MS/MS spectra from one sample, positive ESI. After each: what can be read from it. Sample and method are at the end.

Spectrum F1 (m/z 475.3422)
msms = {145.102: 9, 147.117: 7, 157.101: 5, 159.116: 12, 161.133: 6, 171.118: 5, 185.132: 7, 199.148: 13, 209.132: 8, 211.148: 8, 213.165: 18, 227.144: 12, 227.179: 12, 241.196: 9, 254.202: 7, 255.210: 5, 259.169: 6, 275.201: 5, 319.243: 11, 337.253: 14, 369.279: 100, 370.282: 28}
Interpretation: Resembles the [M+H-2H2O]+ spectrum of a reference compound (CC(CCCC(=O)O)C1CCC2C3C(O)CC4CC(O)CCC4(C)C3CC(O)C12C, m/z 387.2894); the precursor differs by +C4H8O2. Ion formula C29H47O5+. The scaffold is a hypothesis. Retention 4.1 min.
Annotated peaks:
- 145.102 = C11H13+
- 147.117 = C11H15+
- 157.101 = C12H13+
- 159.116 = C12H15+
- 161.133 = C12H17+
- 185.132 = C14H17+
- 199.148 = C15H19+
- 211.148 = C16H19+
- 227.179 = C17H23+
- 255.210 = C19H27+
- 259.169 = C17H23O2+
- 275.201 = C18H27O2+
- 369.279 = C25H37O2+

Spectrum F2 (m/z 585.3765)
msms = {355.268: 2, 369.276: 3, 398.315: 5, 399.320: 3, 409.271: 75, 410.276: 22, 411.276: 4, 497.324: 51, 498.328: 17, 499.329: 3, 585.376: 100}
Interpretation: Likely formula C33H54O7 ([M+Na]+, ion C33H54NaO7+). (p = 0.98). Retention 4.2 min.
Candidates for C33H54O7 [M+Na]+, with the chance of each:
- CCCC(=O)OC1CCC2(C)C(C1)CC(OC(=O)CCC)C1C2CC(O)C2(C)C(C(C)CCC(=O)OC)CCC12 (in silico): 0.11
- CCCC(=O)OC1CCC2(C)C(C1)CC(O)C1C2CC(OC(=O)CCC)C2(C)C(C(C)CCC(=O)OC)CCC12 (in silico): 0.06
- other: 0.83
Annotated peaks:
- 409.271 = C25H38NaO3+
- 585.376 = C33H54NaO7+ precursor

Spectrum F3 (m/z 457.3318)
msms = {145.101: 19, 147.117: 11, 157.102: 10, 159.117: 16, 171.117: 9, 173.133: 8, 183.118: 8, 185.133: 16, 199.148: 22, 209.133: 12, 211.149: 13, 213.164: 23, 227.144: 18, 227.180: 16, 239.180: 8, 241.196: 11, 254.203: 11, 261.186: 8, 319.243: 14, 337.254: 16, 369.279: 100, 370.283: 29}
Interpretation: Level 3: related to the [M+H-2H2O]+ ion of a known compound, CC(CCCC(=O)O)C1CCC2C3C(O)CC4CC(O)CCC4(C)C3CC(O)C12C, with +C4H6O (+70.0419 Da). Ion formula C29H45O4+. The formula is firmer than the structure. Retention 4.2 min.
Annotated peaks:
- 145.101 = C11H13+
- 147.117 = C11H15+
- 157.102 = C12H13+
- 159.117 = C12H15+
- 171.117 = C13H15+
- 173.133 = C13H17+
- 185.133 = C14H17+
- 199.148 = C15H19+
- 211.149 = C16H19+
- 227.180 = C17H23+
- 239.180 = C18H23+
- 254.203 = C19H26+•
- 369.279 = C25H37O2+ loss of C4H8O2

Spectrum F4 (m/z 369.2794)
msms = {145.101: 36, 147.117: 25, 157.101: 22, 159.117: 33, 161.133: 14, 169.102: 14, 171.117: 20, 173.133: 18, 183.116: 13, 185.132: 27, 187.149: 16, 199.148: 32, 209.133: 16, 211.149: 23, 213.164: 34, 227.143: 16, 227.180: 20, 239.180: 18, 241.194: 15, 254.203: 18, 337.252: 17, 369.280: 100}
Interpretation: Composition C25H37O2+; not identified further. Class: Steroids and steroid derivatives. (p = 0.99). Retention 4.2 min.
Annotated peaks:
- 145.101 = C11H13+
- 147.117 = C11H15+
- 157.101 = C12H13+
- 159.117 = C12H15+
- 161.133 = C12H17+
- 169.102 = C13H13+
- 171.117 = C13H15+
- 173.133 = C13H17+
- 183.116 = C14H15+
- 185.132 = C14H17+
- 199.148 = C15H19+
- 211.149 = C16H19+
- 213.164 = C16H21+
- 227.143 = C16H19O+
- 227.180 = C17H23+
- 239.180 = C18H23+
- 241.194 = C18H25+
- 254.203 = C19H26+•
- 337.252 = C24H33O+ loss of CH4O
- 369.280 = C25H37O2+ precursor

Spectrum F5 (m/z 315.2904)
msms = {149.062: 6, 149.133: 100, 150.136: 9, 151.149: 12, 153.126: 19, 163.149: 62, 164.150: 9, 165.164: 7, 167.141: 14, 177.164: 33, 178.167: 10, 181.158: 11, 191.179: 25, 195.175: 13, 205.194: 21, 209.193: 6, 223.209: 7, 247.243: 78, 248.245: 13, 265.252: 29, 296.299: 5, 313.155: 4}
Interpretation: Composition C19H39O3+; not identified further. Another ion of the same compound would help confirm this. (p = 0.93). Retention 4.3 min.
Annotated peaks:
- 149.133 = C11H17+
- 151.149 = C11H19+
- 165.164 = C12H21+
- 247.243 = C18H31+ loss of CH8O3
- 265.252 = C18H33O+ loss of CH6O2

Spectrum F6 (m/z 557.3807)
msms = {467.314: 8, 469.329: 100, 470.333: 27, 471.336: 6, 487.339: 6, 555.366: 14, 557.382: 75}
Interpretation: Likely formula C32H54O6 ([M+Na]+, ion C32H54NaO6+). (p = 0.98). Retention 4.6 min.

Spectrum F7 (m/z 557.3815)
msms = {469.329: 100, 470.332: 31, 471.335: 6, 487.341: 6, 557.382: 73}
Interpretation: Likely formula C32H54O6 ([M+Na]+, ion C32H54NaO6+). (p = 0.98). Retention 4.6 min.

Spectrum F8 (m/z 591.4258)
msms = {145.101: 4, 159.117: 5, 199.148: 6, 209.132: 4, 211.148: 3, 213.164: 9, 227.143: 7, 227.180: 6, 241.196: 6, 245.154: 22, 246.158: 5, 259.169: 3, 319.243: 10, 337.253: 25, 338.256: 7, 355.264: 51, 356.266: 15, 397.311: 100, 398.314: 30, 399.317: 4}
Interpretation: Composition C35H59O7+; not identified further. (p = 0.94). Retention 4.8 min.
Annotated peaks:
- 159.117 = C12H15+
- 199.148 = C15H19+
- 213.164 = C16H21+
- 227.143 = C16H19O+
- 227.180 = C17H23+
- 241.196 = C18H25+
- 245.154 = C16H21O2+
- 319.243 = C24H31+
- 355.264 = C24H35O2+
- 397.311 = C27H41O2+

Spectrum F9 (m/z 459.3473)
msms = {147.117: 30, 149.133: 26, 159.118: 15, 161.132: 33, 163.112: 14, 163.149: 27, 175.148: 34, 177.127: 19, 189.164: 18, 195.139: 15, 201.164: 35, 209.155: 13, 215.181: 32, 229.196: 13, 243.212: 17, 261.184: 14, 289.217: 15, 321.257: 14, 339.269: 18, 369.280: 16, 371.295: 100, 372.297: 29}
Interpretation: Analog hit: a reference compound | COC(=O)CCC(C)C1CCC2C3C(O)CC4CC(O)CCC4(C)C3CCC12C | [M+H-H2O]+ | delta +70.0419 | +C4H6O. That gives C29H47O4+. The formula is firmer than the structure. Retention 4.8 min.
Annotated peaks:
- 147.117 = C11H15+
- 161.132 = C12H17+
- 163.112 = C11H15O+
- 163.149 = C12H19+
- 175.148 = C13H19+
- 177.127 = C12H17O+
- 189.164 = C14H21+
- 201.164 = C15H21+
- 229.196 = C17H25+
- 261.184 = C17H25O2+
- 289.217 = C19H29O2+
- 371.295 = C25H39O2+ loss of C4H8O2

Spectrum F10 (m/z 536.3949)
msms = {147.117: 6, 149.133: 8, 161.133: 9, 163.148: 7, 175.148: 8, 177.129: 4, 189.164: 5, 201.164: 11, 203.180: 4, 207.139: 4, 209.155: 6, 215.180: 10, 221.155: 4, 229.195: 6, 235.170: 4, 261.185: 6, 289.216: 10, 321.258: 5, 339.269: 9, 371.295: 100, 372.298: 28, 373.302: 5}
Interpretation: Likely formula C31H50O6 ([M+NH4]+, ion C31H54NO6+). Class: Steroids and steroid derivatives. (p = 0.91). Retention 4.9 min.
Annotated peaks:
- 147.117 = C11H15+
- 149.133 = C11H17+
- 161.133 = C12H17+
- 163.148 = C12H19+
- 175.148 = C13H19+
- 189.164 = C14H21+
- 201.164 = C15H21+
- 203.180 = C15H23+
- 215.180 = C16H23+
- 229.195 = C17H25+
- 261.185 = C17H25O2+
- 289.216 = C19H29O2+
- 371.295 = C25H39O2+

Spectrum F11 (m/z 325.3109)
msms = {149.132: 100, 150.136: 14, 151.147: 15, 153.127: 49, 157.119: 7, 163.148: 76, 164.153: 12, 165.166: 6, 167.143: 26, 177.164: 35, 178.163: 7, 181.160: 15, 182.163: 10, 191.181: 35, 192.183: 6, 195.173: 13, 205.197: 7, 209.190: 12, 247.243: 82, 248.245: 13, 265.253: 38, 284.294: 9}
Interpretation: Likely formula C21H40O2 ([M+H]+, ion C21H41O2+). Class: Fatty Acyls. (p = 0.91). Retention 5.0 min.
Annotated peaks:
- 149.132 = C11H17+
- 151.147 = C11H19+
- 153.127 = C10H17O+
- 163.148 = C12H19+
- 167.143 = C11H19O+
- 177.164 = C13H21+
- 195.173 = C13H23O+
- 209.190 = C14H25O+
- 247.243 = C18H31+ loss of C3H10O2
- 265.253 = C18H33O+ loss of C3H8O

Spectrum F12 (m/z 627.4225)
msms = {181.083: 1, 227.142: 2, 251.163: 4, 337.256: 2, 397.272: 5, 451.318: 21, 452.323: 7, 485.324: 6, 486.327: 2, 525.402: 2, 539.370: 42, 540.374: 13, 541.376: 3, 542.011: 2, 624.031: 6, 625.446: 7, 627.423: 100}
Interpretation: Likely formula C36H60O7 ([M+Na]+, ion C36H60NaO7+). (p = 0.96). Retention 5.2 min.
Annotated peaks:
- 251.163 = C15H23O3+
- 451.318 = C28H44NaO3+
- 627.423 = C36H60NaO7+ precursor

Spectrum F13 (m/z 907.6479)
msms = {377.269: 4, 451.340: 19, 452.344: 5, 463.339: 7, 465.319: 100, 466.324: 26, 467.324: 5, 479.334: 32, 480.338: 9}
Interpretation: No annotation. Retention 5.7 min.

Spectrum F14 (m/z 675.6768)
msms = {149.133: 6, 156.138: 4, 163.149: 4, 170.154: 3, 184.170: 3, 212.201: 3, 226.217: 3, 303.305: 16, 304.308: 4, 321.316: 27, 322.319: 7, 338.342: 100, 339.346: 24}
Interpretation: Composition C44H87N2O2+; not identified further. Class: Fatty Acyls. (p = 1.00). Retention 5.8 min.
Annotated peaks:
- 149.133 = C11H17+
- 303.305 = C22H39+
- 338.342 = C22H44NO+

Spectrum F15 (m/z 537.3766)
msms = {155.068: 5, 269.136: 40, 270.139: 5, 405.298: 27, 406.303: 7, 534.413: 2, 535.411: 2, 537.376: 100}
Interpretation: Likely formula C29H54O7 ([M+Na]+, ion C29H54NaO7+). (p = 0.99). Retention 5.9 min.
Annotated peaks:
- 155.068 = C6H12NaO3+
- 269.136 = C12H22NaO5+
- 405.298 = C23H42NaO4+
- 537.376 = C29H54NaO7+ precursor

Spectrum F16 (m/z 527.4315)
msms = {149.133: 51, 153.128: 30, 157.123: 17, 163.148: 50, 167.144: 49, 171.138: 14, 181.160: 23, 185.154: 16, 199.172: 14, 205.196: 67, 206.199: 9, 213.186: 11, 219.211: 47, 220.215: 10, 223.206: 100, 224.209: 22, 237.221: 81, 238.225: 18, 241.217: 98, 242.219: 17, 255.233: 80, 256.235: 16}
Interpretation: Likely formula C31H58O6 ([M+H]+, ion C31H59O6+). Class: Fatty Acyls. (p = 0.93). Retention 6.3 min.
Annotated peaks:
- 149.133 = C11H17+
- 153.128 = C10H17O+
- 157.123 = C9H17O2+
- 163.148 = C12H19+
- 167.144 = C11H19O+
- 171.138 = C10H19O2+
- 185.154 = C11H21O2+
- 205.196 = C15H25+
- 219.211 = C16H27+
- 223.206 = C15H27O+
- 237.221 = C16H29O+
- 255.233 = C16H31O2+

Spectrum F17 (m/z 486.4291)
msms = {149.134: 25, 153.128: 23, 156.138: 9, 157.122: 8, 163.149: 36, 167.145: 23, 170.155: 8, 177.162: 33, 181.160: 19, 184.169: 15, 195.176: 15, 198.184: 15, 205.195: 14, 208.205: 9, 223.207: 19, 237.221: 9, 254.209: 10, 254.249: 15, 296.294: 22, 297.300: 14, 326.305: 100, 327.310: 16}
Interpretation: Composition C30H57NNaO2+; not identified further. Another ion of the same compound would help confirm this. (p = 0.92). Retention 6.4 min.
Annotated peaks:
- 153.128 = C10H17O+
- 156.138 = C9H18NO+
- 157.122 = C9H17O2+
- 163.149 = C12H19+
- 170.155 = C10H20NO+
- 184.169 = C11H22NO+
- 198.184 = C12H24NO+
- 205.195 = C15H25+
- 208.205 = C14H26N+
- 237.221 = C16H29O+
- 254.209 = C13H29NNaO2+
- 296.294 = C19H38NO+
- 326.305 = C20H40NO2+

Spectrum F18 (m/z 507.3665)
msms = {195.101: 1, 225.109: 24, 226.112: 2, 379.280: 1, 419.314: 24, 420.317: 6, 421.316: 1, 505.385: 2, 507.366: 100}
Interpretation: Likely formula C28H52O6 ([M+Na]+, ion C28H52NaO6+). Class: Glycerolipids. (p = 0.94). Retention 6.5 min.
Annotated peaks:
- 225.109 = C10H18NaO4+
- 507.366 = C28H52NaO6+ precursor

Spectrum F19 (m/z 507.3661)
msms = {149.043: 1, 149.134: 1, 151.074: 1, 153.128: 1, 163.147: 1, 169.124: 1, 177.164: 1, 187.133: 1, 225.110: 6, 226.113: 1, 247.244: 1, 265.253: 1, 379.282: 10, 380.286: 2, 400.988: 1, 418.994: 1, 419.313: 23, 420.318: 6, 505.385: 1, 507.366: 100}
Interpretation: Likely formula C28H52O6 ([M+Na]+, ion C28H52NaO6+). (p = 0.90). Retention 6.5 min.
Annotated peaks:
- 177.164 = C13H21+
- 187.133 = C10H19O3+
- 225.110 = C10H18NaO4+
- 265.253 = C18H33O+
- 419.313 = C24H44NaO4+ loss of C4H8O2
- 507.366 = C28H52NaO6+ precursor

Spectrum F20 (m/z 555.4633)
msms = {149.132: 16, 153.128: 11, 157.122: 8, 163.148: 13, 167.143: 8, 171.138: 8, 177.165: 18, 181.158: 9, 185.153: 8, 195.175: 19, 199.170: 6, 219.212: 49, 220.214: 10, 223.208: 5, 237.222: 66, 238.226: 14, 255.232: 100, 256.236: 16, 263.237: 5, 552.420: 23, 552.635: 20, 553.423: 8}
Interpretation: Likely formula C33H62O6 ([M+H]+, ion C33H63O6+). Class: Fatty Acyls. (p = 0.93). Retention 6.8 min.
Annotated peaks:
- 149.132 = C11H17+
- 153.128 = C10H17O+
- 157.122 = C9H17O2+
- 163.148 = C12H19+
- 167.143 = C11H19O+
- 171.138 = C10H19O2+
- 181.158 = C12H21O+
- 185.153 = C11H21O2+
- 199.170 = C12H23O2+
- 237.222 = C16H29O+
- 255.232 = C16H31O2+
- 263.237 = C18H31O+

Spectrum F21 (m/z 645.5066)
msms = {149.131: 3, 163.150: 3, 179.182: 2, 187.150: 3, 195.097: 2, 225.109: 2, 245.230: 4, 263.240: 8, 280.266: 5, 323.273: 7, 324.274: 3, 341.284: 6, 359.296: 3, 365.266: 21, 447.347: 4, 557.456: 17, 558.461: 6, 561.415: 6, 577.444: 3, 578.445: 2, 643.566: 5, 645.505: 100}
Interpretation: Not annotated. Retention 7.2 min.

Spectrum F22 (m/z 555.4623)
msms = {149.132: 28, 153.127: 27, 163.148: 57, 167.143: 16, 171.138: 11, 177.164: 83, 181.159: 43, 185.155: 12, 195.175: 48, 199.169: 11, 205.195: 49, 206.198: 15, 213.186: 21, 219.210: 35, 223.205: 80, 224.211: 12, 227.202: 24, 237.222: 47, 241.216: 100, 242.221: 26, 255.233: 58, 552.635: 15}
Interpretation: Likely formula C33H62O6 ([M+H]+, ion C33H63O6+). Class: Fatty Acyls. (p = 0.95). Retention 7.3 min.
Annotated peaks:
- 149.132 = C11H17+
- 153.127 = C10H17O+
- 163.148 = C12H19+
- 167.143 = C11H19O+
- 171.138 = C10H19O2+
- 177.164 = C13H21+
- 181.159 = C12H21O+
- 195.175 = C13H23O+
- 199.169 = C12H23O2+
- 205.195 = C15H25+
- 219.210 = C16H27+
- 223.205 = C15H27O+
- 237.222 = C16H29O+
- 241.216 = C15H29O2+

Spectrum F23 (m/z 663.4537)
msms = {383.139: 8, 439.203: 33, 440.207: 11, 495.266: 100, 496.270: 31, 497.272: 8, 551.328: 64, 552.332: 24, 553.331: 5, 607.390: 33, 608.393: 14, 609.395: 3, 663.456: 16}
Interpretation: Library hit: Tris(2,4-di-tert-butylphenyl)phosphate; C42H63O4P; [M+H]+; CC(C)(C)c1ccc(OP(=O)(Oc2ccc(C(C)(C)C)cc2C(C)(C)C)Oc2ccc(C(C)(C)C)cc2C(C)(C)C)c(C(C)(C)C)c1. Class: Organic acids and derivatives / Organic phosphoric acids and derivatives. Retention 7.8 min.
Annotated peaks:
- 383.139 = C22H24O4P+
- 439.203 = C26H32O4P+
- 495.266 = C30H40O4P+
- 551.328 = C34H48O4P+
- 607.390 = C38H56O4P+ loss of C4H8
- 663.456 = C42H64O4P+ precursor

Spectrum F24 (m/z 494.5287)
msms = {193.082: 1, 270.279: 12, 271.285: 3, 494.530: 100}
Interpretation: Composition C33H68NO+; not identified further. (p = 0.92). Retention 9.6 min.
Annotated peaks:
- 270.279 = C17H36NO+
- 494.530 = C33H68NO+ precursor

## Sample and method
Mass spectrometer: maXis
This injection: material: synthetic acyl ester mixture with fatty acid C4:0; method: LC-MS/MS, maXis Q-ToF, positive mode; run type: standard
Title: Synthetic mixtures of acyl esters
Tags: acyl esters, lipid
Accession: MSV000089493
